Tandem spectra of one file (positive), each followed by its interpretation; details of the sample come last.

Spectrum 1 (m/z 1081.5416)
97.0309:8 109.0297:3 109.0656:6[C7H9O+] 115.0760:6[C6H11O2+] 127.0399:13[C6H7O3+] 135.1169:2 145.0497:35[C6H9O4+] 146.0530:3 147.1149:2 157.1012:3 161.1318:13[C12H17+] 162.1364:2 163.0599:18[C6H11O5+] 164.0637:2 167.1056:4[C10H15O2+] 173.1344:2 215.1781:2 253.1927:17 254.1972:5 271.2047:34[C19H27O+] 272.2079:8 283.2400:2 289.0883:2 289.2151:100[C19H29O2+] 290.2177:24 291.2218:3 325.1122:9[C12H21O10+] 415.2494:2 415.3180:8[C27H43O3+] 416.3228:2 431.3147:2 433.3293:18[C27H45O4+] 434.3346:7 451.2665:10 452.2666:3 595.3830:2
Assignment: Ion formula C51H85O24+; adduct and structure open. Eluted at 3.2 min.

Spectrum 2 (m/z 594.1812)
106.0293:14[C6H4NO+] 119.0496:6[C8H7O+] 121.0682:6 124.0394:22[C6H6NO2+] 127.0378:7[C6H7O3+] 147.0439:100[C9H7O2+] 148.0466:20 165.0563:6 250.0697:33[C12H12NO5+] 268.0793:56 273.0741:9[C15H13O5+] 325.0745:6 414.1151:6 415.1175:9[C25H19O6+] 432.1258:42 433.1320:8
Assignment: Likely formula C27H31NO14 ([M+H]+, ion C27H32NO14+). Eluted at 2.5 min.

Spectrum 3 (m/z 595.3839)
107.0870:3 109.0640:3 115.0763:5[C6H11O2+] 127.0389:7[C6H7O3+] 135.1207:2 145.0508:3 149.1027:3 159.1156:3 161.1317:20[C12H17+] 162.1360:6 163.0603:4 163.1184:3 167.1066:7[C10H15O2+] 168.1123:2 179.1088:5 181.1231:3 253.1922:7 254.1976:4 271.2040:16[C19H27O+] 272.2067:2 283.2381:2 289.2152:100[C19H29O2+] 290.2175:24 301.0669:3 347.0935:3 397.3074:3 433.3307:18[C27H45O4+] 434.3303:6 595.3822:5[C33H55O9+ (precursor)]
Assignment: Likely formula C33H54O9 ([M+H]+, ion C33H55O9+). Eluted at 3.2 min.

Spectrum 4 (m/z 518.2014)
160.0756:5[C10H10NO+] 177.0531:8 205.0478:11 218.0819:5[C12H12NO3+] 236.0903:18[C12H14NO4+] 249.0737:4 325.1087:6[C19H17O5+] 338.1304:4 356.1479:100[C20H22NO5+] 357.1504:25 358.1523:4 515.2083:5 515.2453:5 518.1996:16[C26H32NO10+ (precursor)]
Assignment: Likely formula C26H31NO10 ([M+H]+, ion C26H32NO10+). Likely class: Flavonoids. Eluted at 2.8 min.

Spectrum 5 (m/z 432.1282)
106.0299:10[C6H4NO+] 107.0328:1 109.0287:2 119.0502:5[C8H7O+] 120.0525:1 121.0654:4 123.0454:3 124.0398:16[C6H6NO2+] 125.0438:1 127.0392:2 147.0443:100[C9H7O2+] 148.0479:10 165.0544:3 166.0498:1 196.0589:2 216.1217:1 250.0691:15 251.0722:2 268.0804:25[C12H14NO6+] 269.0858:3 414.1180:3 432.1270:6[C21H22NO9+ (precursor)]
Assignment: Likely formula C21H21NO9 ([M+H]+, ion C21H22NO9+). Eluted at 2.9 min.
Ranked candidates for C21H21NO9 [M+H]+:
- O=C(C=Cc1ccc(O)cc1)OC1OC(COC(=O)c2cccnc2)C(O)C(O)C1O (in silico) (0.15)
- O=C(C=Cc1ccc(O)cc1)OCC1OC(OC(=O)c2cccnc2)C(O)C(O)C1O (in silico) (0.04)
- none of these (0.81)

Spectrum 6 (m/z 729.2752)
119.0502:3 124.1146:1 131.0497:2 132.0563:1 137.0602:11[C8H9O2+] 138.0631:1 147.0440:7[C9H7O2+] 147.0798:2 148.0506:1 163.0744:9[C10H11O2+] 164.0782:1 175.0381:26[C10H7O3+] 175.0751:35[C11H11O2+] 176.0403:5 176.0779:4 177.0518:1 186.0709:1 201.0913:1 207.0647:100[C11H11O4+] 208.0671:12 209.0689:2 261.0277:1 325.1421:4 326.1475:1 343.1515:2 351.1066:6[C17H19O8+] 352.1068:1 369.1161:4[C17H21O9+]
Assignment: Ion formula C37H45O15+; adduct and structure open. Eluted at 3.4 min.

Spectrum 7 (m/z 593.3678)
115.0769:4 127.0412:4 145.0492:3 147.1171:4[C11H15+] 149.1358:3 161.1328:20[C12H17+] 213.1613:4 253.1935:8[C19H25+] 271.2038:11[C19H27O+] 289.2156:100[C19H29O2+] 290.2171:21 301.0674:17 302.0705:5 347.0952:3 431.3116:4 433.3286:14[C27H45O4+]
Assignment: Ion formula C33H53O9+; adduct and structure open. Eluted at 3.1 min.

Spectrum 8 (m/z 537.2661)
137.0598:4[C8H9O2+] 163.0736:3[C8H12NaO2+] 201.0358:11[C6H10NaO6+] 203.0526:18[C6H12NaO6+] 273.0767:4[C15H13O5+] 287.0461:3 339.1889:3 341.2064:3[C20H30NaO3+] 357.2017:43[C20H30NaO4+] 358.2057:9 359.2168:27[C20H32NaO4+] 360.2184:11 375.2149:3[C20H32NaO5+] 423.2310:6 519.2523:7 535.2527:3 537.2650:100[C26H42NaO10+ (precursor)]
Assignment: Likely formula C26H42O10 ([M+Na]+, ion C26H42NaO10+). Eluted at 3.4 min.

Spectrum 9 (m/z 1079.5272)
97.0294:6[C5H5O2+] 109.0293:4[C6H5O2+] 113.0595:3 123.0814:2 127.0398:11[C6H7O3+] 143.0845:2 145.0496:31[C6H9O4+] 146.0521:2 147.1173:4 157.1005:2 161.1324:14[C12H17+] 162.1357:2 163.0596:24[C6H11O5+] 165.0908:4 167.1037:3 179.1071:2 253.1934:17[C19H25+] 254.1976:3 271.2043:34[C19H27O+] 272.2068:8 273.2158:3 283.2392:2 289.2151:100[C19H29O2+] 290.2183:16 291.2228:3 325.1126:6[C12H21O10+] 413.3031:7[C27H41O3+] 414.3049:2 431.3144:12[C27H43O4+] 432.3166:3 433.2553:3 433.3275:4 451.2688:10[C25H39O7+] 452.2652:2 593.3693:3 917.4650:2
Assignment: Ion formula C51H83O24+; adduct and structure open. Eluted at 3.1 min.
Ranked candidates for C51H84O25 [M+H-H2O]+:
- C=C(CCC1(O)OC2CC3C4CCC5CC(OC6OC(CO)C(OC7OC(CO)C(O)C(O)C7OC7OC(CO)C(O)C(O)C7O)C(O)C6O)C(O)CC5(C)C4CCC3(C)C2C1C)COC1OC(CO)C(O)C(O)C1O (0.15)
- C=C(CCC1(O)OC2CC3C4CCC5CC(OC6OC(CO)C(OC7OC(CO)C(O)C(O)C7OC7OC(CO)C(O)C(O)C7O)C(O)C6O)CCC5(C)C4CC(O)C3(C)C2C1C)COC1OC(CO)C(O)C(O)C1O (0.06)
- none of these (0.79)

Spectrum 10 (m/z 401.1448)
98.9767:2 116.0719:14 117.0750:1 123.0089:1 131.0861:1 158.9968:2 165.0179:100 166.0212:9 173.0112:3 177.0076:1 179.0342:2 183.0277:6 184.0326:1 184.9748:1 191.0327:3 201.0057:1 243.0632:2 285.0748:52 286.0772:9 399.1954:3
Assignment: No confident match or formula. Eluted at 3.3 min.

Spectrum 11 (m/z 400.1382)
107.0515:1 116.0714:4[C5H10NO2+] 121.0659:1 165.0181:100[C8H5O4+] 166.0209:10 183.0292:8[C8H7O5+] 191.0328:4 285.0749:72[C16H13O5+] 286.0774:16 287.0773:2
Assignment: Ion formula C21H22NO7+; adduct and structure open. Eluted at 3.0 min.

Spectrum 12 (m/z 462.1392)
124.0405:25[C6H6NO2+] 145.0286:19[C9H5O2+] 177.0544:100[C10H9O3+] 178.0563:19 179.0633:3 321.0972:5[C16H17O7+] 322.0981:4 339.1053:5[C16H19O8+] 460.2482:3
Assignment: Likely formula C22H23NO10 ([M+H]+, ion C22H24NO10+). Eluted at 2.4 min.
Ranked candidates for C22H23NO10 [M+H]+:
- COc1cc(C=CC(=O)OCC2OC(OC(=O)c3cccnc3)C(O)C(O)C2O)ccc1O (in silico) (0.10)
- COc1cc(C=CC(=O)OCC2OC([n+]3cccc(C(=O)[O-])c3)C(O)C(O)C2O)ccc1O (in silico) (0.06)
- none of these (0.84)

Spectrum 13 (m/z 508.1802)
106.0656:14[C7H8N+] 124.0760:11[C7H10NO+] 134.0612:12[C8H8NO+] 137.0960:4 145.0282:16[C9H5O2+] 152.0709:73[C8H10NO2+] 153.0730:11 165.0914:10[C10H13O2+] 170.0810:48[C8H12NO3+] 171.0823:4 175.0378:4 177.0543:100[C10H9O3+] 178.0579:10 183.0987:7 195.0661:4[C10H11O4+] 211.1678:4[C13H23O2+] 272.9833:5 282.1063:4 293.0847:5[C11H17O9+] 310.1049:6 314.1281:4 321.0920:15 328.1115:6 332.1305:23[C21H18NO3+] 490.1708:27[C24H28NO10+ (H2O lost)] 491.1762:9 492.1725:5 508.1807:34[C24H30NO11+ (precursor)]
Assignment: Likely formula C24H29NO11 ([M+H]+, ion C24H30NO11+). Eluted at 2.6 min.
Ranked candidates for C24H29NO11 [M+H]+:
- COc1cc(C=CC(=O)OCC2OC(OCc3cnc(C)c(O)c3CO)C(O)C(O)C2O)ccc1O (in silico) (0.17)
- none of these (0.83)

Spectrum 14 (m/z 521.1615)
153.0181:6[C7H5O4+] 165.0877:2[C8H14NaO2+] 197.1268:2 207.0643:2 213.0693:3 231.0467:2[C7H12NaO7+] 273.0740:22 274.0768:3 349.0877:11[C15H18NaO8+] 350.0919:3 357.1152:10[C14H22NaO9+] 358.1193:2 447.1244:9[C20H24NaO10+ (C3H6O2 lost)] 521.1620:100[C23H30NaO12+ (precursor)]
Assignment: Likely formula C23H30O12 ([M+Na]+, ion C23H30NaO12+). Eluted at 3.3 min.

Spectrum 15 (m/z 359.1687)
97.0276:5[C5H5O2+] 107.0862:9[C8H11+] 119.0841:5 133.1025:12[C10H13+] 135.1175:32[C10H15+] 145.0283:7[C9H5O2+] 161.0949:24[C11H13O+] 162.0983:5 177.0535:21[C10H9O3+] 178.0596:9 179.1060:66[C11H15O2+] 197.1166:100[C11H17O3+] 198.1188:15
Assignment: Likely formula C17H26O8 ([M+H]+, ion C17H27O8+). Eluted at 2.3 min.
Ranked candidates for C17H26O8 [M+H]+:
- CC1(C)CC(OC2OC(CO)C(O)C(O)C2O)CC2(C)OC(=O)C=C12 (0.49)
- none of these (0.51)

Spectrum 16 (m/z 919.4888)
97.0295:11[C5H5O2+] 99.0463:5 107.0488:4[C7H7O+] 107.0855:5[C8H11+] 109.0657:4[C7H9O+] 115.0750:5[C6H11O2+] 127.0391:20[C6H7O3+] 143.0856:5[C11H11+] 145.0497:34[C6H9O4+] 147.1178:6[C11H15+] 149.1324:16[C11H17+] 161.1320:30[C12H17+] 162.1354:9 163.0594:21[C6H11O5+] 163.1099:7 167.1075:11[C10H15O2+] 171.1144:5 179.1092:6 185.1322:4[C14H17+] 199.1455:6 253.1949:45[C19H25+] 254.1965:10 271.2046:84[C19H27O+] 272.2082:13 289.2150:100[C19H29O2+] 290.2169:24 415.3167:6 416.3270:5 433.3321:7[C27H45O4+] 451.2621:7[C32H35O2+] 452.2734:6 613.3189:17[C31H49O12+] 757.4358:12[C39H65O14+] 758.4425:6 789.9867:7 919.4910:5[C45H75O19+ (precursor)]
Assignment: Ion formula C45H75O19+; adduct and structure open. Likely class: Steroids and steroid derivatives. Eluted at 3.3 min.

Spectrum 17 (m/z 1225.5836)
97.0303:8 109.0289:4 115.0748:6[C6H11O2+] 121.0999:3 127.0402:19[C6H7O3+] 145.0498:57[C6H9O4+] 145.1023:6[C11H13+] 146.0512:4 147.1181:4[C11H15+] 159.1188:3 161.1316:10[C12H17+] 163.0600:65[C6H11O5+] 163.1127:5[C11H15O+] 164.0601:7 167.1062:10[C10H15O2+] 215.1794:4[C16H23+] 253.1926:4 255.2099:72[C19H27+] 256.2120:17 257.2216:4 271.2029:4 273.2198:100[C19H29O+] 274.2237:18 285.2546:4 289.0902:4[C12H17O8+] 325.1118:30[C12H21O10+] 326.1138:4 399.3249:10[C27H43O2+] 415.3180:4[C27H43O3+] 417.3359:37[C27H45O3+] 418.3362:12 435.2721:22 436.2775:3 579.3862:18 580.3915:3 742.4390:4
Assignment: Ion formula C57H93O28+; adduct and structure open. Likely class: Steroids and steroid derivatives. Eluted at 3.4 min.

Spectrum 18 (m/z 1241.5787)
97.0301:5 109.0280:2 113.0611:6[C6H9O2+] 115.0393:2 127.0393:8[C6H7O3+] 131.0860:2 145.0489:35[C6H9O4+] 145.0997:2 146.0528:3 161.1332:8[C12H17+] 162.1352:2 163.0595:31[C6H11O5+] 165.0908:3 179.1077:3 253.1932:11[C19H25+] 254.1996:3 271.2048:22[C19H27O+] 272.2079:7 287.0554:3 289.0912:3 289.2150:100[C19H29O2+] 290.2178:20 325.1113:12[C12H21O10+] 326.1139:3 413.3033:10[C27H41O3+] 414.3057:2 415.3169:3 431.3137:16[C27H43O4+] 432.3147:6 433.3300:4 451.2664:16 452.2697:4 453.2722:3 593.3656:8 756.4153:2 757.4406:2
Assignment: Ion formula C57H93O29+; adduct and structure open. Eluted at 3.1 min.

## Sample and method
Organism or sample type: Capsicum annuum
Acquired on: maXis
Method: maXis QTOF, C18, positive mode
Material: fruit
Data set: 3D Nightshade MaXis
